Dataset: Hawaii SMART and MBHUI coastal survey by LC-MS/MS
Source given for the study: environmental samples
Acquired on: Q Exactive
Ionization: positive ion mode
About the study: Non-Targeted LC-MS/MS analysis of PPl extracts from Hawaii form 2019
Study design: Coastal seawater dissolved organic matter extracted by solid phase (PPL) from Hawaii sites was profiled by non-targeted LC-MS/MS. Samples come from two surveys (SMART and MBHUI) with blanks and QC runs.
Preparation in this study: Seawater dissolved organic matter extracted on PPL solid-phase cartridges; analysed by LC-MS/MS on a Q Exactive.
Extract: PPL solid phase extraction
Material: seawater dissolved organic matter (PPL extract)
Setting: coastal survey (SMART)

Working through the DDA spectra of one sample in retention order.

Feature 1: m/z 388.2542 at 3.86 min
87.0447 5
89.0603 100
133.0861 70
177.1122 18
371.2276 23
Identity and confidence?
Octaethylene glycol, OCCOCCOCCOCCOCCOCCOCCOCCO; C16H34O9, [M+NH4]+. No standard was run. Likely class: Organooxygen compounds. (p = 0.91).
Assigned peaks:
- 87.0447: C4H7O2+
- 89.0603: C4H9O2+ from *CCOCCO
- 133.0861: C6H13O3+ from *CCOCCOCCO
- 177.1122: C8H17O4+ from *CCOCCOCCOCCO
- 371.2276: C16H35O9+
Candidates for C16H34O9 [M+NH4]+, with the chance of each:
- Octaethylene glycol, OCCOCCOCCOCCOCCOCCOCCOCCO (91%)
- not listed (9%)

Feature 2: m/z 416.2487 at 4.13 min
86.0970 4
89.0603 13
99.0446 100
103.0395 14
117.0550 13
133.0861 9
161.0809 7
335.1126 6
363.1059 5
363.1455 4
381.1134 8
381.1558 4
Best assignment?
C17H38NO10+; most likely C17H34O10 as [M+NH4]+. No structure assigned. (p = 0.98).
Assigned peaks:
- 89.0603: C4H9O2+
- 99.0446: C5H7O2+
- 103.0395: C4H7O3+
- 117.0550: C5H9O3+
- 133.0861: C6H13O3+
- 161.0809: C7H13O4+

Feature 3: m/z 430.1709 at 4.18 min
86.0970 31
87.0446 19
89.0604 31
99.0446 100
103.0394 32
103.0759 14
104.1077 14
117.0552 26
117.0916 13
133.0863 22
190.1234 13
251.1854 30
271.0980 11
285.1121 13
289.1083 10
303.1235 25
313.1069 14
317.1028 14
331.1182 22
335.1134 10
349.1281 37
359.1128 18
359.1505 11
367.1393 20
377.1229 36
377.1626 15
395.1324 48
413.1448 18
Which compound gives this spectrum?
Ion formula C19H28NO10+; adduct and structure open. (p = 0.97).
Assigned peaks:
- 87.0446: C4H7O2+
- 89.0604: C4H9O2+
- 99.0446: C5H7O2+
- 103.0394: C4H7O3+
- 103.0759: C5H11O2+
- 117.0552: C5H9O3+
- 117.0916: C6H13O2+
- 133.0863: C6H13O3+
- 190.1234: C12H16NO+
- 271.0980: C16H15O4+
- 285.1121: C17H17O4+
- 289.1083: C16H17O5+
- 303.1235: C17H19O5+
- 317.1028: C17H17O6+
- 331.1182: C18H19O6+
- 335.1134: C17H19O7+
- 349.1281: C18H21O7+
- 359.1128: C19H19O7+
- 367.1393: C18H23O8+
- 377.1229: C19H21O8+
- 413.1448: C19H25O10+

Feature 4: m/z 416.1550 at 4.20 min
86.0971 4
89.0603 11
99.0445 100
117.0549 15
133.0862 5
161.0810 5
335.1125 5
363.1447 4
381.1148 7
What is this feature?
C18H26NO10+; most likely C18H22O10 as [M+NH4]+. No structure assigned. (p = 0.94).
Assigned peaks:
- 89.0603: C4H9O2+
- 99.0445: C5H7O2+
- 117.0549: C5H9O3+
- 133.0862: C6H13O3+
- 161.0810: C7H13O4+
- 335.1125: C17H19O7+

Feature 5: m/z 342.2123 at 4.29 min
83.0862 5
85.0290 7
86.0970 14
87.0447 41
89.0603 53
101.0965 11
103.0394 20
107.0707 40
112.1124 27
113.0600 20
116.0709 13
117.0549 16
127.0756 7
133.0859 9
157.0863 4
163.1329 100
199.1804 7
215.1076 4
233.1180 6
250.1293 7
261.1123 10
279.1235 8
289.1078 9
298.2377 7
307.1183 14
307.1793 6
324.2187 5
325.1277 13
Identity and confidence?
Ion formula C14H32NO8+; adduct and structure open. (p = 0.97).
Assigned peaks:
- 83.0862: C6H11+
- 85.0290: C4H5O2+
- 87.0447: C4H7O2+
- 89.0603: C4H9O2+
- 101.0965: C6H13O+
- 103.0394: C4H7O3+
- 107.0707: C4H11O3+
- 113.0600: C6H9O2+
- 117.0549: C5H9O3+
- 127.0756: C7H11O2+
- 133.0859: C6H13O3+
- 157.0863: C8H13O3+
- 163.1329: C8H19O3+

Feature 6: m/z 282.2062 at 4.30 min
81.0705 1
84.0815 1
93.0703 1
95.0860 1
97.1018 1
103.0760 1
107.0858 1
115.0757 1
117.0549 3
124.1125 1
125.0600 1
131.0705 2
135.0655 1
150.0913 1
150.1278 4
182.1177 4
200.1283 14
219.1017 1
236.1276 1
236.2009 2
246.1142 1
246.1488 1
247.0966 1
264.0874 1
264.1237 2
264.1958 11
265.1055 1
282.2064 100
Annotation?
Ion formula C16H28NO3+; adduct and structure open. (p = 0.99).
Assigned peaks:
- 81.0705: C6H9+
- 84.0815: C5H10N+
- 93.0703: C7H9+
- 95.0860: C7H11+
- 97.1018: C7H13+
- 103.0760: C5H11O2+
- 107.0858: C8H11+
- 115.0757: C6H11O2+
- 117.0549: C5H9O3+
- 124.1125: C8H14N+
- 125.0600: C7H9O2+
- 131.0705: C6H11O3+
- 150.0913: C9H12NO+
- 150.1278: C10H16N+
- 182.1177: C10H16NO2+
- 200.1283: C10H18NO3+
- 236.2009: C15H26NO+
- 264.1958: C16H26NO2+
- 282.2064: precursor

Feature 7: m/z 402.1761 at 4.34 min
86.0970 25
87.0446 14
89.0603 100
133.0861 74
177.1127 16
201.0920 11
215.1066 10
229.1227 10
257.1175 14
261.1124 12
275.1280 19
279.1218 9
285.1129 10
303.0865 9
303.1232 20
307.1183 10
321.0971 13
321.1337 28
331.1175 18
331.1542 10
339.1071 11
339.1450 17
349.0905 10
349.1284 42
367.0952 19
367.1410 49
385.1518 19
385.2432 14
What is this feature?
Ion formula C18H28NO9+; adduct and structure open. (p = 1.00).
Assigned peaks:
- 87.0446: C4H7O2+
- 89.0603: C4H9O2+
- 133.0861: C6H13O3+
- 177.1127: C8H17O4+
- 201.0920: C13H13O2+
- 215.1066: C14H15O2+
- 229.1227: C15H17O2+
- 257.1175: C16H17O3+
- 261.1124: C15H17O4+
- 275.1280: C16H19O4+
- 285.1129: C17H17O4+
- 303.0865: C16H15O6+
- 303.1232: C17H19O5+
- 307.1183: C16H19O6+
- 321.0971: C16H17O7+
- 321.1337: C17H21O6+
- 331.1175: C18H19O6+
- 339.1450: C17H23O7+
- 349.1284: C18H21O7+
- 367.1410: C18H23O8+

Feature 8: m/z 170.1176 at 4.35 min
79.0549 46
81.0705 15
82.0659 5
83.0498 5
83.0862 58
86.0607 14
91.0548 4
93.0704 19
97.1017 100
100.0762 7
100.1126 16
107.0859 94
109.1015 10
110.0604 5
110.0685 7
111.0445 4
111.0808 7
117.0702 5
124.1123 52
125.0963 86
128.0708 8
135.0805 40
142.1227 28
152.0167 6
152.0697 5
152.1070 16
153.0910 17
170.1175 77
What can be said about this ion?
Ion formula C9H16NO2+; adduct and structure open. (p = 1.00).
Assigned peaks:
- 79.0549: C6H7+
- 81.0705: C6H9+
- 82.0659: C5H8N+
- 83.0498: C5H7O+
- 83.0862: C6H11+
- 86.0607: C4H8NO+
- 91.0548: C7H7+
- 93.0704: C7H9+
- 97.1017: C7H13+
- 100.0762: C5H10NO+
- 100.1126: C6H14N+
- 107.0859: C8H11+
- 109.1015: C8H13+
- 110.0604: C6H8NO+
- 111.0445: C6H7O2+
- 111.0808: C7H11O+
- 117.0702: C9H9+
- 124.1123: C8H14N+
- 125.0963: C8H13O+
- 128.0708: C6H10NO2+
- 135.0805: C9H11O+
- 142.1227: C8H16NO+
- 152.1070: C9H14NO+
- 153.0910: C9H13O2+
- 170.1175: precursor

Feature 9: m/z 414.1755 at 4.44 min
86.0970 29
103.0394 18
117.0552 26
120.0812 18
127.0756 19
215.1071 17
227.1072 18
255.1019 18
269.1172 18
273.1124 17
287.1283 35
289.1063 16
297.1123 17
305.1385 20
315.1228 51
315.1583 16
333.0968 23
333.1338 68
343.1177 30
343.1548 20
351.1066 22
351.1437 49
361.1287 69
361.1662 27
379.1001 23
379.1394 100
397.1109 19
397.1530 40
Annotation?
Ion formula C19H28NO9+; adduct and structure open. (p = 1.00).
Assigned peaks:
- 103.0394: C4H7O3+
- 117.0552: C5H9O3+
- 127.0756: C7H11O2+
- 215.1071: C14H15O2+
- 227.1072: C15H15O2+
- 255.1019: C16H15O3+
- 269.1172: C17H17O3+
- 273.1124: C16H17O4+
- 287.1283: C17H19O4+
- 297.1123: C18H17O4+
- 305.1385: C17H21O5+
- 315.1228: C18H19O5+
- 333.0968: C17H17O7+
- 333.1338: C18H21O6+
- 343.1177: C19H19O6+
- 351.1437: C18H23O7+
- 361.1287: C19H21O7+
- 379.1394: C19H23O8+

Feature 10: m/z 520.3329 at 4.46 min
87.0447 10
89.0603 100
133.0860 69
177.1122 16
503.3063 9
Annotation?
[M+NH4]+ of undecaethylene glycol (C22H46O12); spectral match. OCCOCCOCCOCCOCCOCCOCCOCCOCCOCCOCCO. (Organic oxygen compounds / Organooxygen compounds).
Assigned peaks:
- 87.0447: C4H7O2+
- 89.0603: C4H9O2+ from *CCOCCO
- 133.0860: C6H13O3+ from *CCOCCOCCO
- 177.1122: C8H17O4+ from *CCOCCOCCOCCO
- 503.3063: C22H47O12+

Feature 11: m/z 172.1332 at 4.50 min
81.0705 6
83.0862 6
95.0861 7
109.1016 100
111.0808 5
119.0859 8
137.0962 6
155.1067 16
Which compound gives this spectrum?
Ion formula C9H18NO2+; adduct and structure open. (p = 1.00).
Assigned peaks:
- 81.0705: C6H9+
- 83.0862: C6H11+
- 95.0861: C7H11+
- 109.1016: C8H13+
- 111.0808: C7H11O+
- 119.0859: C9H11+
- 137.0962: C9H13O+
- 155.1067: C9H15O2+

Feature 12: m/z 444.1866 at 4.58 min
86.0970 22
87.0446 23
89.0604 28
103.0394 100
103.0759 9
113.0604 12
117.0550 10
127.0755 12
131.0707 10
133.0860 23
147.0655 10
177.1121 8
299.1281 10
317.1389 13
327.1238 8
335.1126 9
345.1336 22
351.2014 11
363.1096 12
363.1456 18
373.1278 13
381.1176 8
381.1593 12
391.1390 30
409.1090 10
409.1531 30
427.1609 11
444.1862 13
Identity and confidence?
Ion formula C20H30NO10+; adduct and structure open. (p = 0.97).
Assigned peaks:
- 87.0446: C4H7O2+
- 89.0604: C4H9O2+
- 103.0394: C4H7O3+
- 103.0759: C5H11O2+
- 113.0604: C6H9O2+
- 117.0550: C5H9O3+
- 127.0755: C7H11O2+
- 131.0707: C6H11O3+
- 133.0860: C6H13O3+
- 147.0655: C6H11O4+
- 177.1121: C8H17O4+
- 299.1281: C18H19O4+
- 317.1389: C18H21O5+
- 327.1238: C19H19O5+
- 335.1126: C17H19O7+
- 345.1336: C19H21O6+
- 363.1096: C18H19O8+
- 363.1456: C19H23O7+
- 391.1390: C20H23O8+
- 427.1609: C20H27O10+
- 444.1862: precursor

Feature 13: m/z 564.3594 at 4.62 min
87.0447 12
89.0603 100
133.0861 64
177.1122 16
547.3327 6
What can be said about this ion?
Putatively dodecaethylene glycol (C24H50O13, [M+NH4]+): OCCOCCOCCOCCOCCOCCOCCOCCOCCOCCOCCOCCO. Class: Organic oxygen compounds / Organooxygen compounds.
Assigned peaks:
- 87.0447: C4H7O2+
- 89.0603: C4H9O2+ from *CCOCCO
- 133.0861: C6H13O3+ from *CCOCCOCCO
- 177.1122: C8H17O4+ from *CCOCCOCCOCCO
- 547.3327: C24H51O13+

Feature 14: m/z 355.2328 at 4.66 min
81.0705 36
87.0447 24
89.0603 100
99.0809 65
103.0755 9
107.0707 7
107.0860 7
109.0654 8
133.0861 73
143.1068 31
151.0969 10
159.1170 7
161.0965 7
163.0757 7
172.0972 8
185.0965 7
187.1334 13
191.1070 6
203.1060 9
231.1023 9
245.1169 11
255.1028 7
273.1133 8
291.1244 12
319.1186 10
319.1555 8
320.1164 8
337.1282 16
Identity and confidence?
C16H35O8+; most likely C16H34O8 as [M+H]+. No structure assigned. (p = 0.95).
Assigned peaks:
- 81.0705: C6H9+
- 87.0447: C4H7O2+
- 89.0603: C4H9O2+
- 99.0809: C6H11O+
- 103.0755: C5H11O2+
- 107.0707: C4H11O3+
- 107.0860: C8H11+
- 109.0654: C7H9O+
- 133.0861: C6H13O3+
- 143.1068: C8H15O2+
- 151.0969: C6H15O4+
- 159.1170: C12H15+
- 161.0965: C11H13O+
- 163.0757: C10H11O2+
- 185.0965: C13H13O+
- 187.1334: C10H19O3+
- 191.1070: C12H15O2+

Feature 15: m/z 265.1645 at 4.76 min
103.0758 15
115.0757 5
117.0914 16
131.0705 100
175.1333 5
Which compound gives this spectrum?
C12H25O6+; most likely C12H24O6 as [M+H]+. No structure assigned. (p = 0.93).
Assigned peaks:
- 103.0758: C5H11O2+
- 115.0757: C6H11O2+
- 117.0914: C6H13O2+
- 131.0705: C6H11O3+
- 175.1333: C9H19O3+
Candidates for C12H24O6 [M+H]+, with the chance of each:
- 2-[2-(2-hydroxypropoxy)propoxy]propyl 2-hydroxypropanoate, CC(O)COC(C)COC(C)COC(=O)C(C)O (10%)
- CC(O)COC(C)COC(C)COC(C)C(=O)O (in silico) (5%)
- not listed (85%)

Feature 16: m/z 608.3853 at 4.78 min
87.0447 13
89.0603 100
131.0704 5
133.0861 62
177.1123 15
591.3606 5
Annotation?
C26H54O14, [M+NH4]+: HO-PEG13-OH or an isomer (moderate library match). OCCOCCOCCOCCOCCOCCOCCOCCOCCOCCOCCOCCOCCO.
Assigned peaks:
- 87.0447: C4H7O2+
- 89.0603: C4H9O2+
- 133.0861: C6H13O3+
- 177.1123: C8H17O4+

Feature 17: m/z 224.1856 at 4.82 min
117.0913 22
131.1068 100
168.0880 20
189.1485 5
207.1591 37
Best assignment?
C10H26NO4+; most likely C10H22O4 as [M+NH4]+. No structure assigned. Likely class: Organooxygen compounds. (p = 0.92).
Assigned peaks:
- 117.0913: C6H13O2+
- 131.1068: C7H15O2+
- 189.1485: C10H21O3+
- 207.1591: C10H23O4+
Candidates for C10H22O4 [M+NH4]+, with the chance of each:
- 3-[3-(3-methoxypropoxy)propoxy]propan-1-ol, COCCCOCCCOCCCO (9%)
- COCC(C)OCC(C)OCC(C)O (4%)
- not listed (87%)

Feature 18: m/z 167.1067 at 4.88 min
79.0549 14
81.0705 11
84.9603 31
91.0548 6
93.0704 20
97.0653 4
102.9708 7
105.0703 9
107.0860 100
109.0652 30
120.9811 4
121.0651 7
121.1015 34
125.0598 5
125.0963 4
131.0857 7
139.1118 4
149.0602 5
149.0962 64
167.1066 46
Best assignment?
Ion formula C10H15O2+; adduct and structure open. (p = 1.00).
Assigned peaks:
- 79.0549: C6H7+
- 81.0705: C6H9+
- 91.0548: C7H7+
- 93.0704: C7H9+
- 97.0653: C6H9O+
- 105.0703: C8H9+
- 107.0860: C8H11+
- 109.0652: C7H9O+
- 121.0651: C8H9O+
- 121.1015: C9H13+
- 125.0598: C7H9O2+
- 125.0963: C8H13O+
- 131.0857: C10H11+
- 139.1118: C9H15O+
- 149.0962: C10H13O+
- 167.1066: precursor

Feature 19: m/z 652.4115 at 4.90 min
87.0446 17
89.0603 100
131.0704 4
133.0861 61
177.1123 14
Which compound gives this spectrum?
[M+NH4]+ of C28H58O15. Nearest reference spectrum HO-PEG14-OH, OCCOCCOCCOCCOCCOCCOCCOCCOCCOCCOCCOCCOCCOCCO; the fit is partial, so an isomer is as likely.
Assigned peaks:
- 87.0446: C4H7O2+
- 89.0603: C4H9O2+
- 131.0704: C6H11O3+
- 133.0861: C6H13O3+
- 177.1123: C8H17O4+

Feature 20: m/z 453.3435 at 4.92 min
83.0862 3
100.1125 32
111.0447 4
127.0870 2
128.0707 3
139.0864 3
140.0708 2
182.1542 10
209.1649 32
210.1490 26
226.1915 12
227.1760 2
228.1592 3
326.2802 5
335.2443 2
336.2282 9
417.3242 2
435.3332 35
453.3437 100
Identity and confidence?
Ion formula C24H45N4O4+; adduct and structure open. Likely class: Lactams. (p = 1.00).
Assigned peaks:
- 83.0862: C6H11+
- 100.1125: C6H14N+
- 111.0447: C6H7O2+
- 127.0870: C6H11N2O+
- 128.0707: C6H10NO2+
- 139.0864: C7H11N2O+
- 140.0708: C7H10NO2+
- 182.1542: C11H20NO+
- 209.1649: C12H21N2O+
- 210.1490: C12H20NO2+
- 226.1915: C12H24N3O+
- 227.1760: C12H23N2O2+
- 228.1592: C12H22NO3+
- 326.2802: C18H36N3O2+
- 335.2443: C18H31N4O2+
- 336.2282: C18H30N3O3+
- 417.3242: C24H41N4O2+
- 435.3332: C24H43N4O3+
- 453.3437: precursor

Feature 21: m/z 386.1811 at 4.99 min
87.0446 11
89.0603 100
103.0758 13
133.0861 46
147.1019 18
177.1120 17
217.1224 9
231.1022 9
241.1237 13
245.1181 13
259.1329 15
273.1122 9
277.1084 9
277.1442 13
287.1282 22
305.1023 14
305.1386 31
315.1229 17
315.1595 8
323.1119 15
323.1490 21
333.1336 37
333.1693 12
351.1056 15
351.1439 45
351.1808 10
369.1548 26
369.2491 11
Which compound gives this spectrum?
C18H28NO8+; most likely C18H24O8 as [M+NH4]+. No structure assigned. (p = 0.98).
Assigned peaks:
- 87.0446: C4H7O2+
- 89.0603: C4H9O2+
- 103.0758: C5H11O2+
- 133.0861: C6H13O3+
- 147.1019: C7H15O3+
- 177.1120: C8H17O4+
- 217.1224: C14H17O2+
- 241.1237: C16H17O2+
- 245.1181: C15H17O3+
- 259.1329: C16H19O3+
- 273.1122: C16H17O4+
- 277.1084: C15H17O5+
- 277.1442: C16H21O4+
- 287.1282: C17H19O4+
- 305.1023: C16H17O6+
- 305.1386: C17H21O5+
- 315.1229: C18H19O5+
- 323.1490: C17H23O6+
- 333.1336: C18H21O6+
- 351.1439: C18H23O7+
- 369.1548: C18H25O8+

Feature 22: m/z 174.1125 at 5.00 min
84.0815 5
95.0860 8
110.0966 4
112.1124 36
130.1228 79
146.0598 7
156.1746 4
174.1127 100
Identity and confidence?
Ion formula C8H16NO3+; adduct and structure open. Possibly formed in the source. (p = 1.00).
Assigned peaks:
- 84.0815: C5H10N+
- 95.0860: C7H11+
- 110.0966: C7H12N+
- 112.1124: C7H14N+
- 130.1228: C7H16NO+
- 174.1127: precursor
